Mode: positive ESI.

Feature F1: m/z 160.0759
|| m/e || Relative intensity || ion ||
|| 53.0389 || 1 ||  ||
|| 95.0492 || 3 || C6H7O+ ||
|| 105.0447 || 1 ||  ||
|| 117.0574 || 4 || C8H7N+• ||
|| 118.0652 || 1 || C8H8N+ ||
|| 130.0653 || 16 || C9H8N+ ||
|| 132.0810 || 21 || C9H10N+ ||
|| 142.9964 || 2 ||  ||
|| 145.0524 || 7 || C9H7NO+• ||
|| 148.0759 || 10 ||  ||
|| 158.0715 || 8 ||  ||
|| 160.0759 || 100 ||  ||
Interpretation: The ion is C10H10NO+. Retention time: 6.0 min. Energy setting: 30.

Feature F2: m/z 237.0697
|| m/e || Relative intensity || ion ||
|| 83.0492 || 8 || C5H7O+ ||
|| 85.0285 || 44 || C4H5O2+ ||
|| 111.0443 || 4 || C6H7O2+ ||
|| 125.0599 || 12 || C7H9O2+ ||
|| 132.0809 || 3 ||  ||
|| 135.0805 || 16 || C9H11O+ ||
|| 147.0680 || 19 || C9H9NO+• ||
|| 153.0549 || 5 ||  ||
|| 153.0912 || 13 ||  ||
|| 159.0805 || 5 || C11H11O+ ||
|| 160.0758 || 100 || C10H10NO+ ||
|| 177.0912 || 23 || C11H13O2+ ||
|| 179.0707 || 4 ||  ||
|| 181.0496 || 4 ||  ||
|| 186.0790 || 5 ||  ||
|| 191.1072 || 7 ||  ||
|| 195.1017 || 6 ||  ||
|| 203.0399 || 4 ||  ||
|| 204.0483 || 11 ||  ||
|| 209.1175 || 17 ||  ||
|| 219.1018 || 18 ||  ||
|| 220.0671 || 3 ||  ||
|| 237.0700 || 6 || C11H13N2O2S+ (precursor) ||
Interpretation: C11H13N2O2S+; most likely C11H12N2O2S as [M+H]+. No structure assigned. Retention time: 6.0 min. Energy setting: 30.

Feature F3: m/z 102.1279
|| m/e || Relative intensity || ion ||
|| 58.0655 || 7 || C3H8N+ ||
|| 60.0811 || 1 ||  ||
|| 72.0809 || 3 || C4H10N+ ||
|| 74.0603 || 1 ||  ||
|| 74.0965 || 19 || C4H12N+ ||
|| 102.1279 || 100 || C6H16N+ (precursor) ||
Interpretation: C6H16N+; most likely C6H15N as [M+H]+. No structure assigned. Retention time: 6.0 min. Energy setting: 30.
Possible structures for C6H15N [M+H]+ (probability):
Triethylamine, CCN(CC)CC 0.45
not listed 0.55

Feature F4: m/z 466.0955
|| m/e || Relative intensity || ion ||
|| 85.0284 || 2 ||  ||
|| 130.0652 || 32 || C9H8N+ ||
|| 145.0502 || 2 ||  ||
|| 162.0371 || 2 ||  ||
|| 174.0370 || 8 || C10H8NS+ ||
|| 207.0590 || 100 || C10H11N2OS+ ||
|| 216.9860 || 4 ||  ||
|| 369.1114 || 5 || C16H21N2O6S+ ||
Interpretation: C16H24N3O9S2+; most likely C16H20N2O9S2 as [M+NH4]+. No structure assigned. Likely class: Organooxygen compounds. Retention time: 6.0 min. Energy setting: 30.
Possible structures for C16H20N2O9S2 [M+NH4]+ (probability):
Indolylmethyl glucosinolate, O=S(=O)(O)ON=C(Cc1c[nH]c2ccccc12)SC1OC(CO)C(O)C(O)C1O 0.30
O=S(=O)(O)ON=C(Cc1cc2ccccc2[nH]1)SC1OC(CO)C(O)C(O)C1O 0.05
not listed 0.65

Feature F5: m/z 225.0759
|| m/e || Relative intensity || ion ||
|| 91.0543 || 6 || C7H7+ benzyl/tropylium ||
|| 119.0493 || 25 || C8H7O+ ||
|| 147.0442 || 32 || C9H7O2+ coumaroyl acylium ||
|| 157.0398 || 3 ||  ||
|| 175.0392 || 81 || C10H7O3+ ||
|| 179.0700 || 3 || C10H11O3+ ||
|| 192.0418 || 18 || C10H8O4+• ||
|| 207.0654 || 100 || C11H11O4+ ||
Interpretation: Level 2: Sinapic acid | C11H12O5 | [M+H]+ | COc1cc(C=CC(=O)O)cc(OC)c1O. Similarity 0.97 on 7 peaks. Retention time: 6.0 min. Energy setting: 30.

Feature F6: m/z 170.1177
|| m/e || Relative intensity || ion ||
|| 55.0182 || 6 || C3H3O+ ||
|| 55.0546 || 28 || C4H7+ ||
|| 57.0703 || 12 || C4H9+ ||
|| 58.0655 || 3 ||  ||
|| 67.0545 || 21 || C5H7+ ||
|| 69.0337 || 10 || C4H5O+ ||
|| 69.0701 || 6 || C5H9+ ||
|| 72.0447 || 5 || C3H6NO+ ||
|| 79.0544 || 27 || C6H7+ ||
|| 81.0699 || 11 || C6H9+ ||
|| 83.0856 || 65 || C6H11+ ||
|| 86.0603 || 14 || C4H8NO+ ||
|| 93.0701 || 19 || C7H9+ ||
|| 97.1013 || 91 || C7H13+ ||
|| 100.0759 || 6 || C5H10NO+ ||
|| 100.1121 || 10 || C6H14N+ ||
|| 107.0857 || 87 || C8H11+ ||
|| 109.1015 || 11 || C8H13+ ||
|| 110.0712 || 6 ||  ||
|| 111.0803 || 3 ||  ||
|| 124.1123 || 45 || C8H14N+ ||
|| 125.0964 || 100 || C8H13O+ ||
|| 135.0806 || 42 || C9H11O+ ||
|| 142.1230 || 46 || C8H16NO+ ||
|| 152.1069 || 7 || C9H14NO+ ||
|| 153.0910 || 24 || C9H13O2+ ||
|| 157.0396 || 6 ||  ||
|| 170.1176 || 90 || C9H16NO2+ (precursor) ||
Interpretation: The ion is C9H16NO2+. Retention time: 6.0 min. Energy setting: 30.
Possible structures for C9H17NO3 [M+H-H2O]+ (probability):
9-amino-9-oxononanoic acid, NC(=O)CCCCCCCC(=O)O 0.10
not listed 0.90

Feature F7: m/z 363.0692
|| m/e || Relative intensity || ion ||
|| 117.9782 || 2 ||  ||
|| 119.0493 || 6 || C8H7O+ ||
|| 147.0442 || 9 || C9H7O2+ ||
|| 157.0109 || 55 || C4H6NaO5+ ||
|| 175.0392 || 46 || C10H7O3+ ||
|| 195.0955 || 2 ||  ||
|| 207.0655 || 100 || C11H11O4+ ||
|| 229.0474 || 91 || C11H10NaO4+ ||
|| 247.0580 || 2 ||  ||
|| 255.0987 || 3 ||  ||
|| 299.0888 || 14 ||  ||
|| 319.0974 || 3 ||  ||
|| 345.0757 || 3 ||  ||
Interpretation: The ion is C15H16NaO9+. Retention time: 6.0 min. Energy setting: 30.

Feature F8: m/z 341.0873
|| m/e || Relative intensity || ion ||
|| 91.0544 || 2 || C7H7+ ||
|| 119.0493 || 10 || C8H7O+ ||
|| 131.0451 || 2 ||  ||
|| 147.0443 || 14 || C9H7O2+ ||
|| 175.0392 || 49 || C10H7O3+ ||
|| 176.0467 || 4 ||  ||
|| 177.0505 || 8 ||  ||
|| 207.0654 || 100 || C11H11O4+ ||
|| 225.0714 || 5 ||  ||
|| 341.0824 || 8 ||  ||
Interpretation: [M+H]+ of C15H16O9. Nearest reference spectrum Sinapoyl malate, c1c(C=CC(=O)OC(CC(=O)O)C(=O)O)cc(OC)c(O)c1OC; the fit is partial, so an isomer is as likely. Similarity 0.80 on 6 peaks. Retention time: 6.1 min. Energy setting: 30.

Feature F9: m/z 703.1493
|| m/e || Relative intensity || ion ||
|| 147.0442 || 3 ||  ||
|| 157.0109 || 47 || C4H6NaO5+ ||
|| 175.0391 || 17 || C10H7O3+ ||
|| 207.0654 || 67 || C11H11O4+ ||
|| 229.0473 || 100 || C11H10NaO4+ ||
|| 247.0583 || 3 ||  ||
|| 363.0688 || 65 || C15H16NaO9+ ||
Interpretation: The ion is C30H32NaO18+. Retention time: 6.1 min. Energy setting: 30.

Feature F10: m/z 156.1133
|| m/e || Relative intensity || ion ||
|| 84.0809 || 13 || C5H10N+ ||
|| 111.0918 || 100 || C6H11N2+ ||
|| 112.0758 || 6 || C6H10NO+ ||
|| 156.1134 || 18 || C7H14N3O+ (precursor) ||
Interpretation: The ion is C7H14N3O+. Retention time: 6.1 min. Energy setting: 30.

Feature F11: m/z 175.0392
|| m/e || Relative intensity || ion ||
|| 89.0387 || 3 ||  ||
|| 91.0543 || 83 || C7H7+ ||
|| 119.0493 || 100 || C8H7O+ ||
|| 129.0336 || 2 ||  ||
|| 145.0285 || 4 ||  ||
|| 147.0442 || 64 || C9H7O2+ ||
|| 157.0398 || 12 ||  ||
|| 175.0392 || 39 || C10H7O3+ (precursor) ||
Interpretation: The ion is C10H7O3+. Possibly formed in the source. Retention time: 6.1 min. Energy setting: 30.

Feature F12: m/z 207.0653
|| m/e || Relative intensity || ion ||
|| 91.0543 || 14 || C7H7+ ||
|| 119.0493 || 47 || C8H7O+ ||
|| 130.0653 || 12 ||  ||
|| 147.0442 || 52 || C9H7O2+ ||
|| 157.0398 || 6 ||  ||
|| 174.0376 || 4 ||  ||
|| 175.0392 || 100 || C10H7O3+ ||
|| 179.0702 || 5 || C10H11O3+ ||
|| 192.0422 || 2 ||  ||
|| 207.0654 || 42 || C11H11O4+ (precursor) ||
Interpretation: The ion is C11H11O4+. Likely class: Cinnamic acids and derivatives. Possibly formed in the source. Retention time: 6.1 min. Energy setting: 30.

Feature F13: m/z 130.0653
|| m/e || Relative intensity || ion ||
|| 57.0702 || 1 ||  ||
|| 74.0966 || 1 ||  ||
|| 103.0544 || 3 || C8H7+ ||
|| 130.0653 || 100 || C9H8N+ (precursor) ||
Interpretation: The ion is C9H8N+. Retention time: 6.1 min. Energy setting: 30.

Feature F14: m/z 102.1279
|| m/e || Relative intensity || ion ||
|| 58.0655 || 7 || C3H8N+ ||
|| 72.0810 || 3 || C4H10N+ ||
|| 74.0602 || 1 ||  ||
|| 74.0966 || 18 || C4H12N+ ||
|| 102.1279 || 100 || C6H16N+ (precursor) ||
Interpretation: C6H16N+; most likely C6H15N as [M+H]+. No structure assigned. Retention time: 6.1 min. Energy setting: 30.
Possible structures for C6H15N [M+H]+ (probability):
Triethylamine, CCN(CC)CC 0.45
not listed 0.55

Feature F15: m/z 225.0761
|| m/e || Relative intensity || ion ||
|| 91.0545 || 4 || C7H7+ benzyl/tropylium ||
|| 119.0493 || 18 || C8H7O+ ||
|| 147.0442 || 24 || C9H7O2+ coumaroyl acylium ||
|| 157.0396 || 3 ||  ||
|| 175.0392 || 75 || C10H7O3+ ||
|| 192.0418 || 14 || C10H8O4+• ||
|| 207.0654 || 100 || C11H11O4+ ||
Interpretation: Sinapic acid, C11H12O5, [M+H]+, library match (level 2). SMILES COc1cc(C=CC(=O)O)cc(OC)c1O. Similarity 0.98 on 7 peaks. Retention time: 6.1 min. Energy setting: 30.

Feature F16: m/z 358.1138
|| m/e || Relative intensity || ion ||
|| 119.0492 || 4 || C8H7O+ ||
|| 147.0442 || 7 || C9H7O2+ ||
|| 175.0392 || 35 || C10H7O3+ ||
|| 196.0585 || 3 ||  ||
|| 207.0654 || 100 || C11H11O4+ ||
Interpretation: The ion is C15H20NO9+. Retention time: 6.1 min. Energy setting: 30.

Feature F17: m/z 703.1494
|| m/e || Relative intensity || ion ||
|| 147.0441 || 2 ||  ||
|| 157.0108 || 48 || C4H6NaO5+ ||
|| 175.0391 || 19 || C10H7O3+ ||
|| 207.0654 || 67 || C11H11O4+ ||
|| 229.0473 || 100 || C11H10NaO4+ ||
|| 247.0574 || 3 ||  ||
|| 363.0689 || 88 || C15H16NaO9+ ||
Interpretation: The ion is C30H32NaO18+. Retention time: 6.1 min. Energy setting: 30.

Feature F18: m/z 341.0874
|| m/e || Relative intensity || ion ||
|| 91.0544 || 3 || C7H7+ ||
|| 119.0493 || 14 || C8H7O+ ||
|| 131.0450 || 3 ||  ||
|| 147.0442 || 19 || C9H7O2+ ||
|| 154.1230 || 6 ||  ||
|| 171.1497 || 3 ||  ||
|| 175.0392 || 59 || C10H7O3+ ||
|| 176.0470 || 5 ||  ||
|| 177.0506 || 9 ||  ||
|| 207.0654 || 100 || C11H11O4+ ||
|| 225.0718 || 4 ||  ||
Interpretation: C15H16O9, [M+H]+: Sinapoyl malate or an isomer (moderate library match). COc1cc(C=CC(=O)OC(CC(=O)O)C(=O)O)cc(OC)c1O. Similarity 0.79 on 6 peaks. Retention time: 6.1 min. Energy setting: 30.

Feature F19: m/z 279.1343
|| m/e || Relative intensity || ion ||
|| 72.0809 || 26 || C4H10N+ ||
|| 86.0965 || 58 || C5H12N+ ||
|| 89.1075 || 26 || C4H13N2+ ||
|| 120.0807 || 3 ||  ||
|| 166.0865 || 5 || C9H12NO2+ ||
|| 173.0239 || 5 ||  ||
|| 191.0341 || 100 || C10H7O4+ ||
|| 244.0968 || 6 || C14H14NO3+ ||
|| 261.1234 || 4 ||  ||
|| 262.1079 || 19 || C14H16NO4+ ||
|| 279.1345 || 47 || C14H19N2O4+ (precursor) ||
Interpretation: C14H19N2O4+; most likely C14H18N2O4 as [M+H]+. No structure assigned. Retention time: 6.1 min. Energy setting: 30.
Possible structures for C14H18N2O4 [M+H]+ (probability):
NCCCCNC(=O)C=Cc1ccc(O)c(C(=O)O)c1 (in silico) 0.12
not listed 0.88

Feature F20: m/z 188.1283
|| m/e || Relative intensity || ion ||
|| 67.0546 || 4 ||  ||
|| 79.0542 || 3 ||  ||
|| 83.0856 || 10 || C6H11+ ||
|| 84.0448 || 2 ||  ||
|| 97.1013 || 17 || C7H13+ ||
|| 100.0756 || 11 || C5H10NO+ ||
|| 107.0857 || 18 || C8H11+ ||
|| 114.0556 || 3 ||  ||
|| 124.1121 || 9 || C8H14N+ ||
|| 125.0964 || 23 || C8H13O+ ||
|| 135.0806 || 16 || C9H11O+ ||
|| 142.0322 || 10 ||  ||
|| 142.1229 || 16 || C8H16NO+ ||
|| 148.0718 || 2 ||  ||
|| 152.1071 || 3 ||  ||
|| 153.0913 || 18 || C9H13O2+ ||
|| 170.1178 || 100 || C9H16NO2+ ||
|| 171.1016 || 3 ||  ||
|| 188.1280 || 4 || C9H18NO3+ (precursor) ||
Interpretation: C9H18NO3+; most likely C9H17NO3 as [M+H]+. No structure assigned. Likely class: Fatty Acyls. Retention time: 6.1 min. Energy setting: 30.
Possible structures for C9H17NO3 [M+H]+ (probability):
9-amino-9-oxononanoic acid, NC(=O)CCCCCCCC(=O)O 0.35
8-amino-7-oxononanoic acid, CC(N)C(=O)CCCCCC(=O)O 0.07
8-amino-2-methyl-8-oxooctanoic acid, CC(CCCCCC(N)=O)C(=O)O 0.05
not listed 0.53

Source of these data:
Sample origin: Arabidopsis thaliana
MS platform: Thermo Q Exactive HF hybrid Orbitrap
Material: plant tissue
Method: HILIC amide, positive mode
Title: Arabidopsis Nit1 knockout metabolomics
Accession: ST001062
